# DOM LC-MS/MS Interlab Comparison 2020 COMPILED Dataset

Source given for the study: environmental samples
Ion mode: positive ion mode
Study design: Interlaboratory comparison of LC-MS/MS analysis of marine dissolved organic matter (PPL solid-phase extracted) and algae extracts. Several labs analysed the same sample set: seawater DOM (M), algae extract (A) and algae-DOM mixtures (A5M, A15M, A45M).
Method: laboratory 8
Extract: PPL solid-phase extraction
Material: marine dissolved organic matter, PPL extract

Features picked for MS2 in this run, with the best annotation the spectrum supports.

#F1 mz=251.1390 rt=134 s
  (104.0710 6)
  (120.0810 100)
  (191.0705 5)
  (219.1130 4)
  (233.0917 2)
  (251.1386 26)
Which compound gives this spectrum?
Ion C13H19N2O3+, likely [M+H]+ of C13H18N2O3; structure open. Class: Carboxylic acids and derivatives. Estimated probability 0.98.
Peak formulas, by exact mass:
- m/z 104.0710 C4H10NO2+
- m/z 120.0810 C8H10N+
- m/z 191.0705 C11H11O3+ (C2H8N2 lost)
- m/z 219.1130 C12H15N2O2+ (CH4O lost)
- m/z 251.1386 C13H19N2O3+ (precursor)
Possible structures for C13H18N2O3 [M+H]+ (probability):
- 4-[(2-amino-3-phenylpropanoyl)amino]butanoic acid, NC(Cc1ccccc1)C(=O)NCCCC(=O)O (in silico): 0.21
- something else: 0.79

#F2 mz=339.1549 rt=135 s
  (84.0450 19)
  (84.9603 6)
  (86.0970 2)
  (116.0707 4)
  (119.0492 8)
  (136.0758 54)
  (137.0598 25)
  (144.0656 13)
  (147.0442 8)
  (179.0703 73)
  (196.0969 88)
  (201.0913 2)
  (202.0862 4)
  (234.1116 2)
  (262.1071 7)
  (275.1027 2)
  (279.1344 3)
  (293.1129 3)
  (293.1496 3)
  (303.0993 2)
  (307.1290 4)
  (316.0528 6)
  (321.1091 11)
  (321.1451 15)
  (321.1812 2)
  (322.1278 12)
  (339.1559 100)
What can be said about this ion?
Ion formula C16H23N2O6+; adduct and structure open. Class: Carboxylic acids and derivatives. Estimated probability 1.00.
Peak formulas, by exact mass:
- m/z 84.0450 C4H6NO+
- m/z 116.0707 C5H10NO2+
- m/z 119.0492 C8H7O+
- m/z 136.0758 C8H10NO+
- m/z 137.0598 C8H9O2+
- m/z 144.0656 C6H10NO3+
- m/z 147.0442 C9H7O2+
- m/z 179.0703 C10H11O3+
- m/z 196.0969 C10H14NO3+
- m/z 202.0862 C12H12NO2+
- m/z 262.1071 C14H16NO4+ (C2H7NO2 lost)
- m/z 307.1290 C15H19N2O5+ (CH4O lost)
- m/z 321.1451 C16H21N2O5+ (H2O lost)
- m/z 339.1559 C16H23N2O6+ (precursor)

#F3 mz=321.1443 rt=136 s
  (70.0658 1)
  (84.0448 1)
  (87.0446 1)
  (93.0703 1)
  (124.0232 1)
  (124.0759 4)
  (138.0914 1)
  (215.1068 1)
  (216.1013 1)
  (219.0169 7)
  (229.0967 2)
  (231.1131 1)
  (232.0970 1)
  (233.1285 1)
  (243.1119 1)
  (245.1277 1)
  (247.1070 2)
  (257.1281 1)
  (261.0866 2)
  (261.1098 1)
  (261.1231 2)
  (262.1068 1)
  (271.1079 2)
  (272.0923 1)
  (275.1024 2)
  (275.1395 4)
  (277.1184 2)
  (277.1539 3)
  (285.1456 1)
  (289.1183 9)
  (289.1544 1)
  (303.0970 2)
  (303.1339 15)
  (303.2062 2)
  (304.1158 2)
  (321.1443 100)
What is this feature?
Ion formula C16H21N2O5+; adduct and structure open. Estimated probability 0.99.
Peak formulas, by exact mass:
- m/z 70.0658 C4H8N+
- m/z 84.0448 C4H6NO+
- m/z 87.0446 C4H7O2+
- m/z 93.0703 C7H9+
- m/z 124.0759 C7H10NO+
- m/z 138.0914 C8H12NO+
- m/z 215.1068 C14H15O2+
- m/z 229.0967 C13H13N2O2+ (C3H8O3 lost)
- m/z 231.1131 C13H15N2O2+ (C3H6O3 lost)
- m/z 232.0970 C13H14NO3+ (C3H7NO2 lost)
- m/z 233.1285 C13H17N2O2+ (C3H4O3 lost)
- m/z 257.1281 C15H17N2O2+ (CH2O2 + H2O lost)
- m/z 261.0866 C13H13N2O4+ (C3H8O lost)
- m/z 261.1231 C14H17N2O3+ (C2H4O2 lost)
- m/z 271.1079 C15H15N2O3+ (CH6O2 lost)
- m/z 272.0923 C15H14NO4+ (CH7NO lost)
- m/z 275.1024 C14H15N2O4+ (C2H6O lost)
- m/z 275.1395 C15H19N2O3+ (CH2O2 lost)
- m/z 277.1184 C14H17N2O4+ (C2H4O lost)
- m/z 289.1183 C15H17N2O4+ (CH4O lost)
- m/z 303.1339 C16H19N2O4+ (H2O lost)
- m/z 321.1443 C16H21N2O5+ (precursor)

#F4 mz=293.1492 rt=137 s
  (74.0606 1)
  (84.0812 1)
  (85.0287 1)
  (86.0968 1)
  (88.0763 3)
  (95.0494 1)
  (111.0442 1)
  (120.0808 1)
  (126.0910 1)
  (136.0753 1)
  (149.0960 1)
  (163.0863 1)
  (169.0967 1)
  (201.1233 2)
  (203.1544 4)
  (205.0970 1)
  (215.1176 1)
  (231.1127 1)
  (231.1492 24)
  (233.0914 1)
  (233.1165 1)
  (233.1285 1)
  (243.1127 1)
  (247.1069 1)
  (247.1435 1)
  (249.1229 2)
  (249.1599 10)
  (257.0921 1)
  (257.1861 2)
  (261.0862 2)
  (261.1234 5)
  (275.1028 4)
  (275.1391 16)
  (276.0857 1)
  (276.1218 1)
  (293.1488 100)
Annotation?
Ion formula C15H21N2O4+; adduct and structure open. Estimated probability 0.99.
Peak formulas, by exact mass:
- m/z 85.0287 C4H5O2+
- m/z 88.0763 C4H10NO+
- m/z 163.0863 C9H11N2O+
- m/z 201.1233 C9H17N2O3+ (C6H4O lost)
- m/z 203.1544 C13H19N2+ (C2H2O4 lost)
- m/z 231.1492 C14H19N2O+ (CH2O3 lost)
- m/z 233.1285 C13H17N2O2+ (C2H4O2 lost)
- m/z 249.1599 C14H21N2O2+ (CO2 lost)
- m/z 261.1234 C14H17N2O3+ (CH4O lost)
- m/z 275.1391 C15H19N2O3+ (H2O lost)
- m/z 293.1488 C15H21N2O4+ (precursor)

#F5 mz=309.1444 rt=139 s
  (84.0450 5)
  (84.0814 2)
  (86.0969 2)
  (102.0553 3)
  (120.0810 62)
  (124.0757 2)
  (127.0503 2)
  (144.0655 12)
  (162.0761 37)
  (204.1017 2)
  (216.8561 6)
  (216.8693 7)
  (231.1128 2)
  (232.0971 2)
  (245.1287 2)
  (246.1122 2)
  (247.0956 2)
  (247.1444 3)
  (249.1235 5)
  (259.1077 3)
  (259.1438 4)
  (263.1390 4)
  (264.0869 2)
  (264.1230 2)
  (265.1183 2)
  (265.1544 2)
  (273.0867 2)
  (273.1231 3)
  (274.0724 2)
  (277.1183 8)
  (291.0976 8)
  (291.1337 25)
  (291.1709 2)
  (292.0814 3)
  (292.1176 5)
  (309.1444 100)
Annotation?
Ion C15H21N2O5+, likely [M+H]+ of C15H20N2O5; structure open. Estimated probability 0.95.
Peak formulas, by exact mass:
- m/z 84.0450 C4H6NO+
- m/z 102.0553 C4H8NO2+
- m/z 120.0810 C8H10N+
- m/z 144.0655 C6H10NO3+
- m/z 162.0761 C6H12NO4+
- m/z 247.1444 C14H19N2O2+ (CH2O3 lost)
- m/z 249.1235 C13H17N2O3+ (C2H4O2 lost)
- m/z 259.1077 C14H15N2O3+ (CH6O2 lost)
- m/z 263.1390 C14H19N2O3+ (CH2O2 lost)
- m/z 273.1231 C15H17N2O3+ (2 H2O lost)
- m/z 277.1183 C14H17N2O4+ (CH4O lost)
- m/z 291.1337 C15H19N2O4+ (H2O lost)
- m/z 292.1176 C15H18NO5+ (NH3 lost)
- m/z 309.1444 C15H21N2O5+ (precursor)

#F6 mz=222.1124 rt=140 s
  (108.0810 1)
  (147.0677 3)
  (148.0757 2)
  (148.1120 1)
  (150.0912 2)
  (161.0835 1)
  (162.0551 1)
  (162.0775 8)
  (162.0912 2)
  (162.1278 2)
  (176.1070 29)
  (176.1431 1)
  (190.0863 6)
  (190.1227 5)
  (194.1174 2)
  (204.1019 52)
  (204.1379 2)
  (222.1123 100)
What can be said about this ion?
Ion C12H16NO3+, likely [M+H]+ of C12H15NO3; structure open. Estimated probability 0.89.
Peak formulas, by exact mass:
- m/z 150.0912 C9H12NO+ (C3H4O2 lost)
- m/z 162.0912 C10H12NO+ (C2H4O2 lost)
- m/z 176.1070 C11H14NO+ (CH2O2 lost)
- m/z 190.0863 C11H12NO2+ (CH4O lost)
- m/z 204.1019 C12H14NO2+ (H2O lost)
- m/z 222.1123 C12H16NO3+ (precursor)

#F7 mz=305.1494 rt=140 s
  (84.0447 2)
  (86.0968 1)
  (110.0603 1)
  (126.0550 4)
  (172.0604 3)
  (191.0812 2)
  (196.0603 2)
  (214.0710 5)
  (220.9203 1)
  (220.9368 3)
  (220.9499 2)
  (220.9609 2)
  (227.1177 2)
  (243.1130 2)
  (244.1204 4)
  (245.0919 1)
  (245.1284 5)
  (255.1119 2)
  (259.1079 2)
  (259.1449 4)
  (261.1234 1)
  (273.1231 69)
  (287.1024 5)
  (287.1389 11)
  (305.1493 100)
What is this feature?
Ion C16H21N2O4+, likely [M+H]+ of C16H20N2O4; structure open. Estimated probability 0.75.
Peak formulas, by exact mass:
- m/z 126.0550 C6H8NO2+
- m/z 245.1284 C14H17N2O2+ (C2H4O2 lost)
- m/z 259.1449 C15H19N2O2+ (CH2O2 lost)
- m/z 273.1231 C15H17N2O3+ (CH4O lost)
- m/z 287.1389 C16H19N2O3+ (H2O lost)
- m/z 305.1493 C16H21N2O4+ (precursor)

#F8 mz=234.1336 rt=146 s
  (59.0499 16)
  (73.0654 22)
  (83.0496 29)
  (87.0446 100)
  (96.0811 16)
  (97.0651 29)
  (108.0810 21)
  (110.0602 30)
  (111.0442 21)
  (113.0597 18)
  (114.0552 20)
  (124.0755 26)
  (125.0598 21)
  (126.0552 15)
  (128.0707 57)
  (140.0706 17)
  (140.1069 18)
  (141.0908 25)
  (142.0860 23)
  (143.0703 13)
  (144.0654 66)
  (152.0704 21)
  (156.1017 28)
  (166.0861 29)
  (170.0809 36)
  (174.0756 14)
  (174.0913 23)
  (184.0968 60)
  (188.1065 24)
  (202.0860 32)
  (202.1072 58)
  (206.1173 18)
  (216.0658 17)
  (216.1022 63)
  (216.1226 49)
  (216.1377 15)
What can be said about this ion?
Ion C10H20NO5+, likely [M+H]+ of C10H19NO5; structure open. Estimated probability 0.97.
Peak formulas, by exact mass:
- m/z 59.0499 C3H7O+
- m/z 73.0654 C4H9O+
- m/z 83.0496 C5H7O+
- m/z 87.0446 C4H7O2+
- m/z 96.0811 C6H10N+
- m/z 97.0651 C6H9O+
- m/z 108.0810 C7H10N+
- m/z 110.0602 C6H8NO+
- m/z 111.0442 C6H7O2+
- m/z 113.0597 C6H9O2+
- m/z 114.0552 C5H8NO2+
- m/z 124.0755 C7H10NO+
- m/z 125.0598 C7H9O2+
- m/z 126.0552 C6H8NO2+
- m/z 128.0707 C6H10NO2+
- m/z 140.0706 C7H10NO2+ (C3H10O3 lost)
- m/z 140.1069 C8H14NO+ (C2H6O4 lost)
- m/z 141.0908 C8H13O2+ (C2H7NO3 lost)
- m/z 142.0860 C7H12NO2+ (C3H8O3 lost)
- m/z 143.0703 C7H11O3+ (C3H9NO2 lost)
- m/z 144.0654 C6H10NO3+ (C4H10O2 lost)
- m/z 152.0704 C8H10NO2+ (C2H10O3 lost)
- m/z 156.1017 C8H14NO2+ (C2H6O3 lost)
- m/z 166.0861 C9H12NO2+ (CH8O3 lost)
- m/z 170.0809 C8H12NO3+ (C2H8O2 lost)
- m/z 174.0756 C7H12NO4+ (C3H8O lost)
- m/z 184.0968 C9H14NO3+ (CH6O2 lost)
- m/z 202.1072 C9H16NO4+ (CH4O lost)
- m/z 216.1226 C10H18NO4+ (H2O lost)

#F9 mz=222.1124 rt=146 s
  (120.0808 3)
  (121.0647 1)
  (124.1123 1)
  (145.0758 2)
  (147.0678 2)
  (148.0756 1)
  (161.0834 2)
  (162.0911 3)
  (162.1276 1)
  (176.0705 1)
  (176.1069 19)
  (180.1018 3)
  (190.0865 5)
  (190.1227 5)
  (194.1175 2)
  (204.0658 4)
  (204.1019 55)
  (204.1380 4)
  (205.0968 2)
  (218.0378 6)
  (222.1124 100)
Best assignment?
Ion formula C12H16NO3+; adduct and structure open. Estimated probability 1.00.
Peak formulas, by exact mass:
- m/z 120.0808 C8H10N+
- m/z 162.0911 C10H12NO+ (C2H4O2 lost)
- m/z 176.1069 C11H14NO+ (CH2O2 lost)
- m/z 180.1018 C10H14NO2+ (C2H2O lost)
- m/z 190.0865 C11H12NO2+ (CH4O lost)
- m/z 194.1175 C11H16NO2+ (CO lost)
- m/z 204.1019 C12H14NO2+ (H2O lost)
- m/z 222.1124 C12H16NO3+ (precursor)

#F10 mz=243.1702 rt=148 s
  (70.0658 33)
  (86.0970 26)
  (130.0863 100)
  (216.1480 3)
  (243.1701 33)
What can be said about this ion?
Ion C12H23N2O3+, likely [M+H]+ of C12H22N2O3; structure open. Class: Carboxylic acids and derivatives. Estimated probability 0.98.
Peak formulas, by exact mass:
- m/z 70.0658 C4H8N+
- m/z 86.0970 C5H12N+
- m/z 130.0863 C6H12NO2+
- m/z 243.1701 C12H23N2O3+ (precursor)

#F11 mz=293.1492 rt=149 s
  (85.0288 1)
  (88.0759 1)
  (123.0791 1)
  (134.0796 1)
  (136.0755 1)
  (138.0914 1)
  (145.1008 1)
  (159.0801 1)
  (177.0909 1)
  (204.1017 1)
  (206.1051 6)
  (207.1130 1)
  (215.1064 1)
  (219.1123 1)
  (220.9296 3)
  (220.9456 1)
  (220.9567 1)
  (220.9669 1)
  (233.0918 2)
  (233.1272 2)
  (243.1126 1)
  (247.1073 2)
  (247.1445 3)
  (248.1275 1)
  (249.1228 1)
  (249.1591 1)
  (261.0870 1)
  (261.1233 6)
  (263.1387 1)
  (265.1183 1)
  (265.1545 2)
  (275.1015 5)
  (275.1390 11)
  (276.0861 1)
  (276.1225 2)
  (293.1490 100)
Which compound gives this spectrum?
Ion formula C15H21N2O4+; adduct and structure open. Estimated probability 0.97.
Peak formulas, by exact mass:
- m/z 85.0288 C4H5O2+
- m/z 88.0759 C4H10NO+
- m/z 136.0755 C8H10NO+
- m/z 138.0914 C8H12NO+
- m/z 145.1008 C11H13+
- m/z 159.0801 C11H11O+
- m/z 177.0909 C11H13O2+
- m/z 204.1017 C12H14NO2+ (C3H7NO2 lost)
- m/z 206.1051 C11H14N2O2+•
- m/z 207.1130 C11H15N2O2+ (C4H6O2 lost)
- m/z 215.1064 C14H15O2+ (CH6N2O2 lost)
- m/z 233.0918 C12H13N2O3+ (C3H8O lost)
- m/z 243.1126 C14H15N2O2+ (CH6O2 lost)
- m/z 247.1073 C13H15N2O3+ (C2H6O lost)
- m/z 247.1445 C14H19N2O2+ (CH2O2 lost)
- m/z 261.1233 C14H17N2O3+ (CH4O lost)
- m/z 263.1387 C14H19N2O3+ (CH2O lost)
- m/z 265.1183 C13H17N2O4+ (C2H4 lost)
- m/z 265.1545 C14H21N2O3+ (CO lost)
- m/z 275.1390 C15H19N2O3+ (H2O lost)
- m/z 293.1490 C15H21N2O4+ (precursor)

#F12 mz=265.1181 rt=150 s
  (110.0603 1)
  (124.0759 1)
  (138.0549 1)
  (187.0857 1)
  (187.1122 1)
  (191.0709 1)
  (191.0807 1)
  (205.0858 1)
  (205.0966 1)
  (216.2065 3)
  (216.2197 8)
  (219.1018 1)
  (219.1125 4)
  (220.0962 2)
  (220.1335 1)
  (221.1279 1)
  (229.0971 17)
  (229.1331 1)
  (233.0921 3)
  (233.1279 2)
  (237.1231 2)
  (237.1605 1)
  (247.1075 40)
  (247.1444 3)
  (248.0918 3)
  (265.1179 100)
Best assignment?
Ion formula C13H17N2O4+; adduct and structure open. Estimated probability 1.00.
Peak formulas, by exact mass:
- m/z 219.1125 C12H15N2O2+ (CH2O2 lost)
- m/z 229.0971 C13H13N2O2+ (2 H2O lost)
- m/z 233.0921 C12H13N2O3+ (CH4O lost)
- m/z 247.1075 C13H15N2O3+ (H2O lost)
- m/z 248.0918 C13H14NO4+ (NH3 lost)
- m/z 265.1179 C13H17N2O4+ (precursor)
